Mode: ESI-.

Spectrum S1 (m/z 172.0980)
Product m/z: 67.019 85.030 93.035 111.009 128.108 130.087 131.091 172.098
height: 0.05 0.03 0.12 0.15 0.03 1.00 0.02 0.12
ann: [C4H3O-] - [C6H5O- (C2H9NO2 lost)] - - [C6H12NO2- (C2H2O lost)] - [C8H14NO3- precursor]
Interpretation: The ion is C8H14NO3-. Class: Carboxylic acids and derivatives. Energy setting: 27.5.

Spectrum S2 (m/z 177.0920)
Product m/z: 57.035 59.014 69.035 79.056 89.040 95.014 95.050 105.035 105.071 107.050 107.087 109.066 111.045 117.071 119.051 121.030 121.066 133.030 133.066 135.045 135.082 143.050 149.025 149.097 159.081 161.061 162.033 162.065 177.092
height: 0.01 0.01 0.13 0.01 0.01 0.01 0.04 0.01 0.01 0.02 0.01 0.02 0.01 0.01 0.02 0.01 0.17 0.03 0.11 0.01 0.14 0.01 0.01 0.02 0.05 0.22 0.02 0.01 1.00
ann: [C3H5O-] [C2H3O2-] [C4H5O-] - - [C5H3O2- (C6H10 lost)] [C6H7O- (C5H6O lost)] [C7H5O- (C4H8O lost)] [C8H9- (C3H4O2 lost)] [C7H7O- (C4H6O lost)] - [C7H9O- (C4H4O lost)] [C6H7O2- (C5H6 lost)] - [C8H7O- (C3H6O lost)] [C7H5O2- (C4H8 lost)] [C8H9O- (C3H4O lost)] [C8H5O2- (C3H8 lost)] [C9H9O- (C2H4O lost)] - [C9H11O- (C2H2O lost)] [C10H7O- (CH6O lost)] - [C10H13O- (CO lost)] [C11H11O- (H2O lost)] [C10H9O2- (CH4 lost)] - - [C11H13O2- precursor]
Interpretation: The ion is C11H13O2-. Energy setting: 27.5.

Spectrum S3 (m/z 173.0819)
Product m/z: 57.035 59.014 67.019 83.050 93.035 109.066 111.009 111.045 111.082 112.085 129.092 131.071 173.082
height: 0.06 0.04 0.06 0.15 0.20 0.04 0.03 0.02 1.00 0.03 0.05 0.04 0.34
ann: [C3H5O-] - - [C5H7O- (C3H6O3 lost)] - [C7H9O- (CH2O2 + H2O lost)] - - [C7H11O- (CH2O3 lost)] - [C7H13O2- (CO2 lost)] - [C8H13O4- precursor]
Interpretation: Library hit: Suberic acid; C8H14O4; [M-H]-; O=C(O)CCCCCCC(=O)O. Shorthand FA 8:1;O2. Belongs to Lipids and lipid-like molecules / Fatty Acyls. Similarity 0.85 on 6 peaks. Energy setting: 27.5.

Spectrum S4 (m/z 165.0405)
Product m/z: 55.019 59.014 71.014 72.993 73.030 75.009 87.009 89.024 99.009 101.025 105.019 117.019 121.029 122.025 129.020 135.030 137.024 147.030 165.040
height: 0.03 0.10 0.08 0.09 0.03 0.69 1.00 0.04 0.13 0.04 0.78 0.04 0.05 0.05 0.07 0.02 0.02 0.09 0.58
ann: - [C2H3O2-] [C3H3O2- (C2H6O4 lost)] [C2HO3- (C3H8O3 lost)] - [C2H3O3- (C3H6O3 lost)] [C3H3O3- (C2H6O3 lost)] - [C4H3O3- (CH6O3 lost)] - [C3H5O4- (C2H4O2 lost)] - - - [C5H5O4- (2 H2O lost)] - - [C5H7O5- (H2O lost)] [C5H9O6- precursor]
Interpretation: The ion is C5H9O6-. Class: Organooxygen compounds. Energy setting: 27.5.

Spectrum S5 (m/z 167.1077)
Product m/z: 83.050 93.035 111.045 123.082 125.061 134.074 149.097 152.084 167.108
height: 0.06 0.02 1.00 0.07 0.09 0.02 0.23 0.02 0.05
ann: [C5H7O- (C5H8O lost)] - [C6H7O2- (C4H8 lost)] [C8H11O- (C2H4O lost)] [C7H9O2- (C3H6 lost)] - [C10H13O- (H2O lost)] - [C10H15O2- precursor]
Interpretation: Ion formula probably C10H15O2-. Energy setting: 27.5.

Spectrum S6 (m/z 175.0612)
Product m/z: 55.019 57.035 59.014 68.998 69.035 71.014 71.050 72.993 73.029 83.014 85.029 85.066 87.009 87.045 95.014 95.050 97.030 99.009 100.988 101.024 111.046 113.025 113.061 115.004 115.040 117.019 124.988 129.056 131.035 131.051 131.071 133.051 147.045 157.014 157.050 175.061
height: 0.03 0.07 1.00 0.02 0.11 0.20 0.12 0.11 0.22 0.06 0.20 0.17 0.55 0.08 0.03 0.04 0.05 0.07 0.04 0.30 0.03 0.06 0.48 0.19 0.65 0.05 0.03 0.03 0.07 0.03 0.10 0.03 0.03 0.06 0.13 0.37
ann: - [C3H5O-] [C2H3O2-] - [C4H5O-] [C3H3O2-] [C4H7O-] [C2HO3-] [C3H5O2-] [C4H3O2- (C3H8O3 lost)] [C4H5O2- (C3H6O3 lost)] [C5H9O- (C2H2O4 lost)] [C3H3O3- (C4H8O2 lost)] [C4H7O2- (C3H4O3 lost)] - [C6H7O- (CH4O4 lost)] [C5H5O2- (C2H6O3 lost)] [C4H3O3- (C3H8O2 lost)] - [C4H5O3- (C3H6O2 lost)] - [C5H5O3- (C2H6O2 lost)] [C6H9O2- (CH2O3 lost)] [C4H3O4- (C3H8O lost)] [C5H7O3- (C2H4O2 lost)] [C4H5O4- (C3H6O lost)] - - [C5H7O4- (C2H4O lost)] - [C6H11O3- (CO2 lost)] - - - [C7H9O4- (H2O lost)] [C7H11O5- precursor]
Interpretation: The ion is C7H11O5-. Energy setting: 27.5.

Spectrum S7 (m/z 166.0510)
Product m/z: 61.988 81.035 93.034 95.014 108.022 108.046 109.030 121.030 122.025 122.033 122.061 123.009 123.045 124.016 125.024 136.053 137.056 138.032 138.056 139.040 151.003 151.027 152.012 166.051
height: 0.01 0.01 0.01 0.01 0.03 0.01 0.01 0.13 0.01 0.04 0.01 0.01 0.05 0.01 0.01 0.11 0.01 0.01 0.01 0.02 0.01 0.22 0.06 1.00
ann: - - [C6H5O- (C2H3NO2 lost)] [C5H3O2- (C3H5NO lost)] [C6H4O2-•] - - [C7H5O2- (CH3NO lost)] - - - - [C7H7O2- (HNCO lost)] - - - - - - [C7H7O3- (HCN lost)] - [C7H5NO3-•] - [C8H8NO3- precursor]
Interpretation: C8H8NO3-; most likely C8H9NO3 as [M-H]-. No structure assigned. Class: Phenols. Energy setting: 27.5.
Ranked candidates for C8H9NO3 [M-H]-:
- 4-ethyl-2-nitrophenol, CCc1ccc(O)c([N+](=O)[O-])c1 (16%)
- none of these (84%)

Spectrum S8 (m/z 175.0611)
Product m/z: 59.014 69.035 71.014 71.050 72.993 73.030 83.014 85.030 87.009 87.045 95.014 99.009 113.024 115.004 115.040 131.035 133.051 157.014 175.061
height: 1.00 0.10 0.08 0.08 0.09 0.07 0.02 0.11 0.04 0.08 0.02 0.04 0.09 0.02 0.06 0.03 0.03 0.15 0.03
ann: [C2H3O2-] [C4H5O-] [C3H3O2-] [C4H7O-] [C2HO3-] [C3H5O2-] - [C4H5O2- (C3H6O3 lost)] [C3H3O3- (C4H8O2 lost)] [C4H7O2- (C3H4O3 lost)] - [C4H3O3- (C3H8O2 lost)] [C5H5O3- (C2H6O2 lost)] - [C5H7O3- (C2H4O2 lost)] - - - [C7H11O5- precursor]
Interpretation: C7H11O5-; most likely C7H12O5 as [M-H]-. No structure assigned. Energy setting: 27.5.

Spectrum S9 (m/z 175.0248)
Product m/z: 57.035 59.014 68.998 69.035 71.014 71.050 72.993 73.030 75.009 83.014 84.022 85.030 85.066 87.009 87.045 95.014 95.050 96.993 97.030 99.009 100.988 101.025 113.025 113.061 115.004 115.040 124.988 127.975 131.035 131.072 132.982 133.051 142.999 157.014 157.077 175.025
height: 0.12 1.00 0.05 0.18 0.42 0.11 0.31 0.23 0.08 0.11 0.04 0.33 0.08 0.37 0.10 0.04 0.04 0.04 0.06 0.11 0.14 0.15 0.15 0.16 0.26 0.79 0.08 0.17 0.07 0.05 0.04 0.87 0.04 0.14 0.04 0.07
ann: [C3H5O-] [C2H3O2-] [C3HO2-] [C4H5O-] [C3H3O2-] - [C2HO3-] [C3H5O2-] [C2H3O3-] [C4H3O2- (C2H4O4 lost)] - [C4H5O2- (C2H2O4 lost)] - [C3H3O3- (C3H4O3 lost)] [C4H7O2- (C2O4 lost)] - - [C4HO3- (C2H6O3 lost)] [C5H5O2- (CH2O4 lost)] [C4H3O3- (C2H4O3 lost)] [C3HO4- (C3H6O2 lost)] [C4H5O3- (C2H2O3 lost)] [C5H5O3- (CH2O3 lost)] - [C4H3O4- (C2H4O2 lost)] - - [C4O5-•] [C5H7O4- (CO2 lost)] - - - [C5H3O5- (CH4O lost)] [C6H5O5- (H2O lost)] - [C6H7O6- precursor]
Interpretation: The ion is C6H7O6-. Energy setting: 27.5.

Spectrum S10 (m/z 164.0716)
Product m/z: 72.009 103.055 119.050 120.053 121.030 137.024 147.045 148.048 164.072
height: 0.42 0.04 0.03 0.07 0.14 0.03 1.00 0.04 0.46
ann: [C2H2NO2- (C7H8 lost)] - [C8H7O- (CH3NO lost)] - [C7H5O2- (C2H5N lost)] - [C9H7O2- (NH3 lost)] - [C9H10NO2- precursor]
Interpretation: [M-H]-, C9H11NO2, NC(Cc1ccccc1)C(=O)O, Phenylalanine [level 2]. Class: Carboxylic acids and derivatives. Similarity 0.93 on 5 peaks. Energy setting: 27.5.

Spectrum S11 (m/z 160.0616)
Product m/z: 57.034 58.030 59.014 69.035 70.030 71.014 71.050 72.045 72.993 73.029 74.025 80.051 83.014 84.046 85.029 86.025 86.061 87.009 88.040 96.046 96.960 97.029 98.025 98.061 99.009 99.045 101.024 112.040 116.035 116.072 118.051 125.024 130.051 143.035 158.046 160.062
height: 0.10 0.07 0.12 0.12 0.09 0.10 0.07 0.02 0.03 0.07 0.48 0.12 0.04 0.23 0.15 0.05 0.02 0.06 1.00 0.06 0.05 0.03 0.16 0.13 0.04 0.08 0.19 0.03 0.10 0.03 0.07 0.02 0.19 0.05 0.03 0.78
ann: [C3H5O-] [C2H4NO-] [C2H3O2-] [C4H5O- (C2H5NO3 lost)] [C3H4NO- (C3H6O3 lost)] [C3H3O2- (C3H7NO2 lost)] [C4H7O- (C2H3NO3 lost)] - - [C3H5O2- (C3H5NO2 lost)] [C2H4NO2- (C4H6O2 lost)] [C5H6N- (CH4O4 lost)] - [C4H6NO- (C2H4O3 lost)] [C4H5O2- (C2H5NO2 lost)] [C3H4NO2- (C3H6O2 lost)] - [C3H3O3- (C3H7NO lost)] [C3H6NO2- (C3H4O2 lost)] [C5H6NO- (CH2O2 + H2O lost)] - - [C4H4NO2- (C2H6O2 lost)] [C5H8NO- (CH2O3 lost)] [C4H3O3- (C2H7NO lost)] [C5H7O2- (CH3NO2 lost)] [C4H5O3- (C2H5NO lost)] - [C4H6NO3- (C2H4O lost)] - [C4H8NO3- (C2H2O lost)] - [C5H8NO3- (CH2O lost)] [C6H7O4- (NH3 lost)] - [C6H10NO4- precursor]
Interpretation: The ion is C6H10NO4-. Class: Carboxylic acids and derivatives. Energy setting: 27.5.

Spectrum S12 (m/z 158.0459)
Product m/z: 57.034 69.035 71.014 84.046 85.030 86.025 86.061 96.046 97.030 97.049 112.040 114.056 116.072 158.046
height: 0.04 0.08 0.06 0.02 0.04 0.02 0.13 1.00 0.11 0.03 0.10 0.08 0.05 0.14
ann: - [C4H5O- (C2H3NO3 lost)] [C3H3O2- (C3H5NO2 lost)] - [C4H5O2- (C2H3NO2 lost)] - [C4H8NO- (C2O3 lost)] [C5H6NO- (CH2O3 lost)] [C5H5O2- (CH3NO2 lost)] - [C5H6NO2- (CH2O2 lost)] [C5H8NO2- (CO2 lost)] - [C6H8NO4- precursor]
Interpretation: The ion is C6H8NO4-. Energy setting: 27.5.

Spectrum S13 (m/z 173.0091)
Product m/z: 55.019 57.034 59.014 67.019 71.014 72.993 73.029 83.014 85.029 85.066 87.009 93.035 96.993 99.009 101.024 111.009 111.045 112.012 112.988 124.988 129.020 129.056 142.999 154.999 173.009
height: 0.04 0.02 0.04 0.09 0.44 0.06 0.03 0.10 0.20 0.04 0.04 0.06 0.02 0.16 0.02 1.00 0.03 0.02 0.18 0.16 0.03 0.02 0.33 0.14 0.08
ann: - - - [C4H3O-] [C3H3O2-] [C2HO3-] - [C4H3O2- (C2H2O4 lost)] [C4H5O2- (C2O4 lost)] - - - - [C4H3O3- (C2H2O3 lost)] - [C5H3O3- (CH2O3 lost)] - - [C4HO4- (C2H4O2 lost)] - - - [C5H3O5- (CH2O lost)] - [C6H5O6- precursor]
Interpretation: The ion is C6H5O6-. Energy setting: 27.5.

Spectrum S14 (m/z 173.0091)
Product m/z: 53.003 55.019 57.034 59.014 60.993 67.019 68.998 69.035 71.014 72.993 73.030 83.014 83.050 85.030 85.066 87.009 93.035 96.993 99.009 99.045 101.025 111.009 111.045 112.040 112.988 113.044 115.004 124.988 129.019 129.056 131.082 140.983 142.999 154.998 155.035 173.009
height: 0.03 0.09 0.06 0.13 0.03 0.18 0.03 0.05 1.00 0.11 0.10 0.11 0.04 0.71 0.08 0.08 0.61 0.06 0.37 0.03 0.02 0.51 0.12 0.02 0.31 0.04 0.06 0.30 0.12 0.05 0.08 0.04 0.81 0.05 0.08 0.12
ann: [C3HO-] [C3H3O-] [C3H5O-] [C2H3O2-] - [C4H3O-] [C3HO2-] - [C3H3O2-] [C2HO3-] [C3H5O2- (C3O4 lost)] [C4H3O2- (C2H2O4 lost)] - [C4H5O2- (C2O4 lost)] - [C3H3O3- (C3H2O3 lost)] - [C4HO3- (C2H4O3 lost)] [C4H3O3- (C2H2O3 lost)] - - [C5H3O3- (CH2O3 lost)] - - [C4HO4- (C2H4O2 lost)] - [C4H3O4- (C2H2O2 lost)] - [C5H5O4- (CO2 lost)] - - - [C5H3O5- (CH2O lost)] - - [C6H5O6- precursor]
Interpretation: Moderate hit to Dehydroascorbic acid, O=C1OC(C(O)CO)C(=O)C1=O; C6H6O6 as [M-H]-. The formula is firmer than the structure. Compound class: Lactones. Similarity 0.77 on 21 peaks. Energy setting: 27.5.

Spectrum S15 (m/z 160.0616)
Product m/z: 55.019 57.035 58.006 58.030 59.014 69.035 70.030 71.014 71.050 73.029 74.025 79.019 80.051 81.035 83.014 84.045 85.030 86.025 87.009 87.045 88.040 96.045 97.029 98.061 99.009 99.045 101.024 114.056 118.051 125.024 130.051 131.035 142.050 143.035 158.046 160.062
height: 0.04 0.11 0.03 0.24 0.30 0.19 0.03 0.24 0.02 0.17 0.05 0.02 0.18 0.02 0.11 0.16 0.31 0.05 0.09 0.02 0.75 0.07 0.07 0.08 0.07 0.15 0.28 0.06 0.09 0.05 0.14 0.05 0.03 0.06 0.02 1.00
ann: [C3H3O-] [C3H5O-] - [C2H4NO-] [C2H3O2-] [C4H5O- (C2H5NO3 lost)] - [C3H3O2- (C3H7NO2 lost)] - [C3H5O2- (C3H5NO2 lost)] [C2H4NO2- (C4H6O2 lost)] - [C5H6N- (CH4O4 lost)] - [C4H3O2- (C2H7NO2 lost)] [C4H6NO- (C2H4O3 lost)] [C4H5O2- (C2H5NO2 lost)] [C3H4NO2- (C3H6O2 lost)] [C3H3O3- (C3H7NO lost)] - [C3H6NO2- (C3H4O2 lost)] [C5H6NO- (CH2O2 + H2O lost)] [C5H5O2- (CH5NO2 lost)] [C5H8NO- (CH2O3 lost)] [C4H3O3- (C2H7NO lost)] [C5H7O2- (CH3NO2 lost)] [C4H5O3- (C2H5NO lost)] [C5H8NO2- (CH2O2 lost)] [C4H8NO3- (C2H2O lost)] [C6H5O3- (H2O + NH3 lost)] [C5H8NO3- (CH2O lost)] [C5H7O4- (CH3N lost)] [C6H8NO3- (H2O lost)] [C6H7O4- (NH3 lost)] - [C6H10NO4- precursor]
Interpretation: The ion is C6H10NO4-. Energy setting: 27.5.

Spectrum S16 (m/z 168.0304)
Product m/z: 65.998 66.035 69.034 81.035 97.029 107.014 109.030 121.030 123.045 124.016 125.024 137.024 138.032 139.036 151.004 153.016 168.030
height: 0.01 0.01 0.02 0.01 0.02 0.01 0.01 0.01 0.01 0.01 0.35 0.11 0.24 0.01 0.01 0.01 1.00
ann: - - [C4H5O- (C3HNO3 lost)] - [C5H5O2- (C2HNO2 lost)] - - - - - [C6H5O3- (HNCO lost)] - - - - - [C7H6NO4- precursor]
Interpretation: C7H6NO4-; most likely C7H7NO4 as [M-H]-. No structure assigned. Energy setting: 27.5.
Ranked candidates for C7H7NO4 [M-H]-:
- 4-Methyl-5-nitrocatechol, Cc1cc(O)c(O)cc1[N+](=O)[O-] (7%)
- 3-methyl-4-nitrocatechol, Cc1c([N+](=O)[O-])ccc(O)c1O (3%)
- none of these (90%)

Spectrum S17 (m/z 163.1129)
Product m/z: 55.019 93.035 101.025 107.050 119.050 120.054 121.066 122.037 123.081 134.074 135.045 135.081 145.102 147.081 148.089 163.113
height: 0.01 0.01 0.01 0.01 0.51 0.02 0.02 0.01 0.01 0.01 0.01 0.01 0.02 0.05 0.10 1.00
ann: - - - - [C8H7O- (C3H8 lost)] - [C8H9O- (C3H6 lost)] - - - - - - [C10H11O- (CH4 lost)] [C10H12O-•] [C11H15O- precursor]
Interpretation: C11H15O-; most likely C11H16O as [M-H]-. No structure assigned. Energy setting: 27.5.
Ranked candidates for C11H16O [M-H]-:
- p-Isoamylphenol, CC(C)CCc1ccc(O)cc1 (6%)
- 4-pentan-2-ylphenol, CCCC(C)c1ccc(O)cc1 (5%)
- none of these (89%)

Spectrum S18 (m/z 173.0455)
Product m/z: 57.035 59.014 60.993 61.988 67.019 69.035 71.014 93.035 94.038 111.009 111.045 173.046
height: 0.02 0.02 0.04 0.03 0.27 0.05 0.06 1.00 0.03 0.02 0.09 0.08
ann: - - - - - - [C3H3O2-] [C6H5O- (CH4O4 lost)] - - [C6H7O2- (CH2O3 lost)] [C7H9O5- precursor]
Interpretation: C7H10O5, [M-H]-: shikimic acid or an isomer (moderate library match). O=C(O)C1=CC(O)C(O)C(O)C1. Belongs to Organic oxygen compounds > Organooxygen compounds. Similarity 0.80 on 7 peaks. Energy setting: 27.5.

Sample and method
Organism listed for the study: Calliandra haematocephala
MS platform: Q Exactive
Study: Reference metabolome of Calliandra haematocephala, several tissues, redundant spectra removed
